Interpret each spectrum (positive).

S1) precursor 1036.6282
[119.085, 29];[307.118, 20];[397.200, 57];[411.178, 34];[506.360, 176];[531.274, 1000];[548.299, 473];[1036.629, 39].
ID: No annotation. Eluted at 2.2 min.

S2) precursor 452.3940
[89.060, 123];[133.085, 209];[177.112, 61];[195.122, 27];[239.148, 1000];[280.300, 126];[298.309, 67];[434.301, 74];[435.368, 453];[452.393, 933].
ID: C24H54NO6+; most likely C24H50O6 as [M+NH4]+. No structure assigned. Confidence 0.97. Eluted at 2.5 min.
Candidates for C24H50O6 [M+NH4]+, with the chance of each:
- 43% CCCCCCCCCCCCCCOCCOCCOCCOCCOCCO
- 5% CCCCCCCCCCCCC(C)OCCOCCOCCOCCOCCO (in silico)
- 52% not listed
Peak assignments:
- m/z 452.393 precursor
- m/z 435.368 C24H51O6+ (loss of NH3)
- m/z 239.148 C10H23O6+

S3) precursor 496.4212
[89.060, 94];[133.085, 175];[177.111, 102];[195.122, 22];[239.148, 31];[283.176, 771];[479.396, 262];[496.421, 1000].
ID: C26H58NO7+; most likely C26H54O7 as [M+NH4]+. No structure assigned. Likely class: Organooxygen compounds. Confidence 0.99. Eluted at 2.5 min.
Candidates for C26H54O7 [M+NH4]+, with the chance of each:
- 30% 3,6,9,12,15,18-Hexaoxadotriacontan-1-ol, CCCCCCCCCCCCCCOCCOCCOCCOCCOCCOCCO
- 7% CCCCCCCCCCCCC(C)OCCOCCOCCOCCOCCOCCO (in silico)
- 63% not listed
Peak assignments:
- m/z 496.421 precursor
- m/z 479.396 C26H55O7+ (loss of NH3)
- m/z 283.176 C12H27O7+
- m/z 239.148 C10H23O6+

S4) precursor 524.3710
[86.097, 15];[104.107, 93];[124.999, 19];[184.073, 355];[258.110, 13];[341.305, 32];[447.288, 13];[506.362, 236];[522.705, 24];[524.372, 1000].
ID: lysophosphatidylcholine; LPC 18:0; C26H54NO7P; [M+H]+. Eluted at 2.5 min.
Peak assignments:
- m/z 524.372 precursor
- m/z 341.305 C21H41O3+
- m/z 184.073 C5H15NO4P+
- m/z 124.999 C2H6O4P+
- m/z 104.107 C5H14NO+
- m/z 86.097 C5H12N+

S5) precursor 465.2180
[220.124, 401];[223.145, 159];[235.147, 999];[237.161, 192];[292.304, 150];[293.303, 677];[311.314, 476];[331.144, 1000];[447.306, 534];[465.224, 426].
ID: No confident match or formula. Eluted at 2.4 min.

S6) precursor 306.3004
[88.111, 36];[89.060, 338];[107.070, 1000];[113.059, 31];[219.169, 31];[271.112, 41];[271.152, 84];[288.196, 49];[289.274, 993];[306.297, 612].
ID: C17H40NO3+; most likely C17H36O3 as [M+NH4]+. No structure assigned. Confidence 0.95. Eluted at 2.4 min.
Candidates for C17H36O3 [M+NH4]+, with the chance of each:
- 44% 2-(2-tridecoxyethoxy)ethanol, CCCCCCCCCCCCCOCCOCCO
- 3% 2-[2-(11-methyldodecoxy)ethoxy]ethanol, CC(C)CCCCCCCCCCOCCOCCO
- 53% not listed
Peak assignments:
- m/z 306.297 precursor
- m/z 289.274 C17H37O3+ (loss of NH3)
- m/z 107.070 C4H11O3+

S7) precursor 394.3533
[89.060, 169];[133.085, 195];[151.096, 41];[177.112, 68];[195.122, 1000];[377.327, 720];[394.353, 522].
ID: C21H48NO5+; most likely C21H44O5 as [M+NH4]+. No structure assigned. Confidence 0.95. Eluted at 2.2 min.
Candidates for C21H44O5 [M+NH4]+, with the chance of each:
- 26% 2-[2-[2-(2-tridecoxyethoxy)ethoxy]ethoxy]ethanol, CCCCCCCCCCCCCOCCOCCOCCOCCO
- 3% 2-[2-[2-[2-(11-methyldodecoxy)ethoxy]ethoxy]ethoxy]ethanol, CC(C)CCCCCCCCCCOCCOCCOCCOCCO
- 71% not listed
Peak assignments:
- m/z 394.353 precursor
- m/z 377.327 C21H45O5+ (loss of NH3)
- m/z 195.122 C8H19O5+
- m/z 151.096 C6H15O4+

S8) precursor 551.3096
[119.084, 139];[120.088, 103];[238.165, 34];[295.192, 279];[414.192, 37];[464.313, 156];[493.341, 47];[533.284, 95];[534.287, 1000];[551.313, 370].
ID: Unknown. Eluted at 2.2 min.

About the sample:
Species: Mus musculus
Strain: C57BL/6
Time: 24 weeks of age
Material: sciatic nerve
Treatment: control diet
Title: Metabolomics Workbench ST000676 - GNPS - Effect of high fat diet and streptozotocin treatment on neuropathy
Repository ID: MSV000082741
